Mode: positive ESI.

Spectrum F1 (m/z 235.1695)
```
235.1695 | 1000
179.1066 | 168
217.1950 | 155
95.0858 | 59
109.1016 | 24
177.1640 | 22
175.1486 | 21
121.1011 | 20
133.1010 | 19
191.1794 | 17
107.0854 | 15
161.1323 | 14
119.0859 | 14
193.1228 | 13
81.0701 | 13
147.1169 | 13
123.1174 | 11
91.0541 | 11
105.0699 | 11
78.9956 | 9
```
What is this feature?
C15H23O2+; most likely C15H22O2 as [M+H]+. No structure assigned. Estimated probability 0.96. Eluted at 3 s.
Ranked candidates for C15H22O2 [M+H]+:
- 3,5-Ditert-butyl-4-hydroxybenzaldehyde, CC(C)(C)c1cc(C=O)cc(C(C)(C)C)c1O (0.48)
- 3,5-Di-tert-butylsalicylaldehyde, CC(C)(C)c1cc(C=O)c(O)c(C(C)(C)C)c1 (0.07)
- something else (0.45)
Fragment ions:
- 81.0701 = C6H9+
- 91.0541 = C7H7+
- 95.0858 = C7H11+
- 105.0699 = C8H9+
- 107.0854 = C8H11+
- 109.1016 = C8H13+
- 119.0859 = C9H11+
- 121.1011 = C9H13+
- 123.1174 = C9H15+
- 133.1010 = C10H13+
- 147.1169 = C11H15+ (C4H8O2 lost)
- 161.1323 = C12H17+ (C3H6O2 lost)
- 175.1486 = C13H19+ (C2H4O2 lost)
- 177.1640 = C13H21+ (C2H2O2 lost)
- 179.1066 = C11H15O2+ (C4H8 lost)
- 191.1794 = C14H23+ (CO2 lost)
- 193.1228 = C12H17O2+ (C3H6 lost)
- 235.1695 = precursor

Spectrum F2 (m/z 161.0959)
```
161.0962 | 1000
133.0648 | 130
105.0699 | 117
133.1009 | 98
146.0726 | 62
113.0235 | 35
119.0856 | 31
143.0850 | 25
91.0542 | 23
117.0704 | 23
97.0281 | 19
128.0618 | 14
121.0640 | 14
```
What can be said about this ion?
The ion is C11H13O+. Estimated probability 1.00. Eluted at 3 s.
Fragment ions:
- 91.0542 = C7H7+ (C4H6O lost)
- 105.0699 = C8H9+ (C3H4O lost)
- 117.0704 = C9H9+ (C2H4O lost)
- 119.0856 = C9H11+ (C2H2O lost)
- 121.0640 = C8H9O+ (C3H4 lost)
- 128.0618 = C10H8+•
- 133.0648 = C9H9O+ (C2H4 lost)
- 133.1009 = C10H13+ (CO lost)
- 143.0850 = C11H11+ (H2O lost)
- 146.0726 = C10H10O+•
- 161.0962 = precursor

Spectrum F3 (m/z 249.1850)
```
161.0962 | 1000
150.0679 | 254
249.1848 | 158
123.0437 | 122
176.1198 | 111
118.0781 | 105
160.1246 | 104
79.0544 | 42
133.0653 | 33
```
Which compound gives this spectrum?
The ion is C16H25O2+. Estimated probability 0.96. Eluted at 11 s.
Fragment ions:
- 79.0544 = C6H7+
- 118.0781 = C9H10+•
- 123.0437 = C7H7O2+
- 150.0679 = C9H10O2+•
- 160.1246 = C12H16+•
- 161.0962 = C11H13O+ (C5H12O lost)
- 176.1198 = C12H16O+•
- 249.1848 = precursor

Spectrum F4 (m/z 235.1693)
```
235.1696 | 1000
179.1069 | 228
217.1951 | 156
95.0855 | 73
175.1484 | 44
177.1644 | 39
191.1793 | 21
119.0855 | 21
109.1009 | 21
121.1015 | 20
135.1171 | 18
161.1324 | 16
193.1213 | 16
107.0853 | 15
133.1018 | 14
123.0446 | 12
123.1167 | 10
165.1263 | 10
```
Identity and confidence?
C15H23O2+; most likely C15H22O2 as [M+H]+. No structure assigned. Estimated probability 0.94. Eluted at 14 s.
Fragment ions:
- 95.0855 = C7H11+
- 107.0853 = C8H11+
- 109.1009 = C8H13+
- 119.0855 = C9H11+
- 121.1015 = C9H13+
- 123.0446 = C7H7O2+
- 123.1167 = C9H15+
- 133.1018 = C10H13+
- 135.1171 = C10H15+
- 161.1324 = C12H17+ (C3H6O2 lost)
- 175.1484 = C13H19+ (C2H4O2 lost)
- 177.1644 = C13H21+ (C2H2O2 lost)
- 179.1069 = C11H15O2+ (C4H8 lost)
- 191.1793 = C14H23+ (CO2 lost)
- 235.1696 = precursor

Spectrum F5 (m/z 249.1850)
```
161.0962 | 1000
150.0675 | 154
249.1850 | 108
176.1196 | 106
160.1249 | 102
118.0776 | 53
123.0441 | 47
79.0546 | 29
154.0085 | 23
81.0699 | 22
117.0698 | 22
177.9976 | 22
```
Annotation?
The ion is C16H25O2+. Estimated probability 0.96. Eluted at 16 s.
Fragment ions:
- 123.0441 = C7H7O2+
- 150.0675 = C9H10O2+•
- 160.1249 = C12H16+•
- 161.0962 = C11H13O+ (C5H12O lost)
- 176.1196 = C12H16O+•
- 249.1850 = precursor

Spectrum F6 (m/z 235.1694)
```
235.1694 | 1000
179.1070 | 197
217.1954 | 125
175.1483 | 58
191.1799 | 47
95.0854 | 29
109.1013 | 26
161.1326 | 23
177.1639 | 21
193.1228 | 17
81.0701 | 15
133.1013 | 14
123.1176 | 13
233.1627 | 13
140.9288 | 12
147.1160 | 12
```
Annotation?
C15H23O2+; most likely C15H22O2 as [M+H]+. No structure assigned. Estimated probability 0.91. Eluted at 19 s.
Ranked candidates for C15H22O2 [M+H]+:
- 3,5-Ditert-butyl-4-hydroxybenzaldehyde, CC(C)(C)c1cc(C=O)cc(C(C)(C)C)c1O (0.48)
- 3,5-Di-tert-butylsalicylaldehyde, CC(C)(C)c1cc(C=O)c(O)c(C(C)(C)C)c1 (0.05)
- something else (0.47)
Fragment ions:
- 81.0701 = C6H9+
- 95.0854 = C7H11+
- 109.1013 = C8H13+
- 123.1176 = C9H15+
- 133.1013 = C10H13+
- 147.1160 = C11H15+ (C4H8O2 lost)
- 161.1326 = C12H17+ (C3H6O2 lost)
- 175.1483 = C13H19+ (C2H4O2 lost)
- 177.1639 = C13H21+ (C2H2O2 lost)
- 179.1070 = C11H15O2+ (C4H8 lost)
- 191.1799 = C14H23+ (CO2 lost)
- 193.1228 = C12H17O2+ (C3H6 lost)

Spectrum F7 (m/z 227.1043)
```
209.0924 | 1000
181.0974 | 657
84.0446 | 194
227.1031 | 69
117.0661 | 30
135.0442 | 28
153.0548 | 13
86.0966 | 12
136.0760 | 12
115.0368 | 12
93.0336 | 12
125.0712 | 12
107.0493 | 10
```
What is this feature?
No annotation. Eluted at 36 s.

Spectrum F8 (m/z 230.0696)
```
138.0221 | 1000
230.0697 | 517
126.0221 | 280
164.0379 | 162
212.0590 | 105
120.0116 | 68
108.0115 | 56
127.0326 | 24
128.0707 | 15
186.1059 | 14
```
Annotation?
[M+H]+ of TES (C6H15NO6S); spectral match. C(CNC(CO)(CO)CO)S(=O)(=O)O. Compound class: Organic sulfonic acids and derivatives. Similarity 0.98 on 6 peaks. Eluted at 38 s.
Fragment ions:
- 108.0115 = C2H6NO2S+
- 120.0116 = C3H6NO2S+
- 126.0221 = C2H8NO3S+
- 138.0221 = C3H8NO3S+ (C3H8O3 lost)
- 164.0379 = C5H10NO3S+ (CH6O3 lost)
- 212.0590 = C6H14NO5S+ (H2O lost)
- 230.0697 = precursor

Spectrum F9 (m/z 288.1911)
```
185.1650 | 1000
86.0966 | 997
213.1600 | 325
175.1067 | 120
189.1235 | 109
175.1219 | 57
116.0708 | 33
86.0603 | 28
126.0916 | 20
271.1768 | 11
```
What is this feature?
C13H26N3O4+; most likely C13H25N3O4 as [M+H]+. No structure assigned. Class: Polypeptides. Estimated probability 1.00. Eluted at 39 s.
Fragment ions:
- 86.0966 = C5H12N+
- 185.1650 = C10H21N2O+
- 189.1235 = C8H17N2O3+ (C5H9NO lost)
- 213.1600 = C11H21N2O2+ (C2H5NO2 lost)

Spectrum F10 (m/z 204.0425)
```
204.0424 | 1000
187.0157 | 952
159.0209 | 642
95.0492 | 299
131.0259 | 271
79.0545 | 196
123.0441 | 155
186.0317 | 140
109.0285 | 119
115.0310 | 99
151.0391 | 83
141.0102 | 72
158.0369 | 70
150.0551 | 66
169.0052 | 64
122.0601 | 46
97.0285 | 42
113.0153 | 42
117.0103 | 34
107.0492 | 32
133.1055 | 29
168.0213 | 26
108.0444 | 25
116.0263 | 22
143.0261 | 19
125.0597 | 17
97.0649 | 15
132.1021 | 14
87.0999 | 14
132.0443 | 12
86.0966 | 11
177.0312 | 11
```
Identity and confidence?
The ion is C8H11ClNO3+. Estimated probability 0.99. Eluted at 41 s.
Fragment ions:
- 79.0545 = C6H7+
- 95.0492 = C6H7O+
- 97.0285 = C5H5O2+
- 109.0285 = C6H5O2+ (C2H6ClNO lost)
- 113.0153 = C6H6Cl+ (C2H5NO3 lost)
- 115.0310 = C6H8Cl+ (C2H3NO3 lost)
- 122.0601 = C7H8NO+ (CH3ClO2 lost)
- 123.0441 = C7H7O2+ (CH4ClNO lost)
- 131.0259 = C6H8ClO+ (C2H3NO2 lost)
- 141.0102 = C7H6ClO+ (CH5NO2 lost)
- 150.0551 = C8H8NO2+ (H3ClO lost)
- 158.0369 = C7H9ClNO+ (CH2O2 lost)
- 159.0209 = C7H8ClO2+ (CH3NO lost)
- 169.0052 = C8H6ClO2+ (H2O + NH3 lost)
- 186.0317 = C8H9ClNO2+ (H2O lost)
- 187.0157 = C8H8ClO3+ (NH3 lost)
- 204.0424 = precursor

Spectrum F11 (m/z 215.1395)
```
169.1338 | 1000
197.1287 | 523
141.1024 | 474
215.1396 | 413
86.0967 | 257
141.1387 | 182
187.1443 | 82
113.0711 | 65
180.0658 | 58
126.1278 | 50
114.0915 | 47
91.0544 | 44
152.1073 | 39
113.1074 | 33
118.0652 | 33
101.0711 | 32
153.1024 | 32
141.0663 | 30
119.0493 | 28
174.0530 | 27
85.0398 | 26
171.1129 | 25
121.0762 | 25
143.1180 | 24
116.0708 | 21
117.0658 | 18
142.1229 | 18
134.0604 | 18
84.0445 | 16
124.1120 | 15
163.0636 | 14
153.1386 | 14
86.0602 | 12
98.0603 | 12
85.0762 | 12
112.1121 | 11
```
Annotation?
The ion is C10H19N2O3+. Estimated probability 1.00. Eluted at 43 s.
Fragment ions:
- 86.0967 = C5H12N+
- 91.0544 = C7H7+
- 113.0711 = C5H9N2O+
- 114.0915 = C6H12NO+
- 126.1278 = C8H16N+ (C2H3NO3 lost)
- 141.1024 = C7H13N2O+ (C3H6O2 lost)
- 141.1387 = C8H17N2+ (C2H2O3 lost)
- 169.1338 = C9H17N2O+ (CH2O2 lost)
- 187.1443 = C9H19N2O2+ (CO lost)
- 197.1287 = C10H17N2O2+ (H2O lost)
- 215.1396 = precursor

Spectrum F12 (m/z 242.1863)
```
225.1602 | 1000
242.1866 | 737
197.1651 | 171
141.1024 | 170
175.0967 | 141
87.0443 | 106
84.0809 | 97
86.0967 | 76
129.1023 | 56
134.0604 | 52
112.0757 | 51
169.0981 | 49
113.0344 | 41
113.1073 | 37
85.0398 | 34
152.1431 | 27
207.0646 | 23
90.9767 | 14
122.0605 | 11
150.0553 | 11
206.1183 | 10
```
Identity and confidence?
C12H24N3O2+; most likely C12H23N3O2 as [M+H]+. No structure assigned. Estimated probability 0.73. Eluted at 44 s.
Ranked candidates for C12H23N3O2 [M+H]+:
- 3-(4-aminobutyl)-6-(2-methylpropyl)piperazine-2,5-dione, CC(C)CC1NC(=O)C(CCCCN)NC1=O (0.40)
- 3-(4-aminobutyl)-6-[(2S)-butan-2-yl]piperazine-2,5-dione, CCC(C)C1NC(=O)C(CCCCN)NC1=O (in silico) (0.10)
- something else (0.50)
Fragment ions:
- 84.0809 = C5H10N+
- 86.0967 = C5H12N+
- 87.0443 = C4H7O2+
- 112.0757 = C6H10NO+
- 113.0344 = C4H5N2O2+
- 129.1023 = C6H13N2O+
- 141.1024 = C7H13N2O+
- 169.0981 = C8H13N2O2+ (C4H11N lost)
- 197.1651 = C11H21N2O+ (CH3NO lost)
- 225.1602 = C12H21N2O2+ (NH3 lost)
- 242.1866 = precursor

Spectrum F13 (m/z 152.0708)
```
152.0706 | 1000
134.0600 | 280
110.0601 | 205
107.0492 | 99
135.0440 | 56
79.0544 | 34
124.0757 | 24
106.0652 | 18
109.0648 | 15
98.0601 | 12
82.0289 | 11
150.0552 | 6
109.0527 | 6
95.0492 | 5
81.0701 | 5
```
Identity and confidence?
The ion is C8H10NO2+. Estimated probability 1.00. Eluted at 46 s.
Fragment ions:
- 79.0544 = C6H7+ (C2H3NO2 lost)
- 98.0601 = C5H8NO+ (C3H2O lost)
- 106.0652 = C7H8N+ (CH2O2 lost)
- 107.0492 = C7H7O+ (CH3NO lost)
- 109.0648 = C7H9O+ (HNCO lost)
- 110.0601 = C6H8NO+ (C2H2O lost)
- 124.0757 = C7H10NO+ (CO lost)
- 134.0600 = C8H8NO+ (H2O lost)
- 135.0440 = C8H7O2+ (NH3 lost)
- 152.0706 = precursor

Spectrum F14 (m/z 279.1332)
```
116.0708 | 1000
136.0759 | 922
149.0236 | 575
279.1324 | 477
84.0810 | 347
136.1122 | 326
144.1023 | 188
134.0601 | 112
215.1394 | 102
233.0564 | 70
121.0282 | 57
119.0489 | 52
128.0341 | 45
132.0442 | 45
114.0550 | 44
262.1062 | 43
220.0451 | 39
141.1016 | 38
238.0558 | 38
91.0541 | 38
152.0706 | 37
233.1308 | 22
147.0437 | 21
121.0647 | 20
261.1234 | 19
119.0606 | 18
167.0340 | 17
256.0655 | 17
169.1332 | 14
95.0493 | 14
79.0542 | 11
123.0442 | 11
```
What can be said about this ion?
C14H19N2O4+; most likely C14H18N2O4 as [M+H]+. No structure assigned. Class: Carboxylic acids and derivatives. Estimated probability 0.94. Eluted at 47 s.
Ranked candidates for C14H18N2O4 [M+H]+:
- tyrosyl-proline, NC(Cc1ccc(O)cc1)C(=O)N1CCCC1C(=O)O (0.30)
- something else (0.70)
Fragment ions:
- 84.0810 = C5H10N+
- 114.0550 = C5H8NO2+
- 116.0708 = C5H10NO2+
- 119.0489 = C8H7O+
- 121.0282 = C7H5O2+
- 128.0341 = C5H6NO3+
- 132.0442 = C8H6NO+
- 134.0601 = C8H8NO+
- 136.0759 = C8H10NO+
- 136.1122 = C9H14N+
- 144.1023 = C7H14NO2+
- 149.0236 = C8H5O3+
- 262.1062 = C14H16NO4+ (NH3 lost)
- 279.1324 = precursor

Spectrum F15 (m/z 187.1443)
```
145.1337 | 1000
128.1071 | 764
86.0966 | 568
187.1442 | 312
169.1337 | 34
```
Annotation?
The ion is C9H19N2O2+. Possibly formed in the source. Estimated probability 1.00. Eluted at 47 s.
Fragment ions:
- 86.0966 = C5H12N+
- 128.1071 = C7H14NO+ (C2H5NO lost)
- 145.1337 = C7H17N2O+ (C2H2O lost)
- 187.1442 = precursor

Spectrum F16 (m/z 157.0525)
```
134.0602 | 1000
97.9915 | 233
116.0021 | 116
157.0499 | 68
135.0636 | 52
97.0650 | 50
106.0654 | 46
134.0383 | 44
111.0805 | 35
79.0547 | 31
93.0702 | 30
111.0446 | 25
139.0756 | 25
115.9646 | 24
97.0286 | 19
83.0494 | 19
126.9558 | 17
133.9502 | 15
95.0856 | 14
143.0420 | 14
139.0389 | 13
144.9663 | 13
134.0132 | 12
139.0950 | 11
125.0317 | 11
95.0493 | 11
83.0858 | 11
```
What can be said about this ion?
Unknown. Eluted at 48 s.

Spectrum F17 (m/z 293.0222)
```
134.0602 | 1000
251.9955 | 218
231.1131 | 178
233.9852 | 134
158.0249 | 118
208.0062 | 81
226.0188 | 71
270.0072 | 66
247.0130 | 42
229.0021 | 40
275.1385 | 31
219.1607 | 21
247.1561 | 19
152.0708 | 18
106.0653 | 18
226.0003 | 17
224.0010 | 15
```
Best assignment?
Not annotated. Eluted at 48 s.

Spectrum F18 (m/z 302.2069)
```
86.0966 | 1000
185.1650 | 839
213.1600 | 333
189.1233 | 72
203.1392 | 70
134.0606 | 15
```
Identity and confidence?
C14H28N3O4+; most likely C14H27N3O4 as [M+H]+. No structure assigned. Class: Polypeptides. Estimated probability 0.98. Eluted at 49 s.
Fragment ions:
- 86.0966 = C5H12N+
- 185.1650 = C10H21N2O+
- 189.1233 = C8H17N2O3+
- 203.1392 = C9H19N2O3+ (C5H9NO lost)
- 213.1600 = C11H21N2O2+ (C3H7NO2 lost)

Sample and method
Sample origin: Amycolatopsis
Mass spectrometer: Q-Exactive
Study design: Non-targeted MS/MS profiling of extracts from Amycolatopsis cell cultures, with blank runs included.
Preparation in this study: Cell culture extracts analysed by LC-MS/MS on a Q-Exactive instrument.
Material: cell culture extract
Method: Q-Exactive LC-MS/MS
Data set: Amycolatopsis Extracts
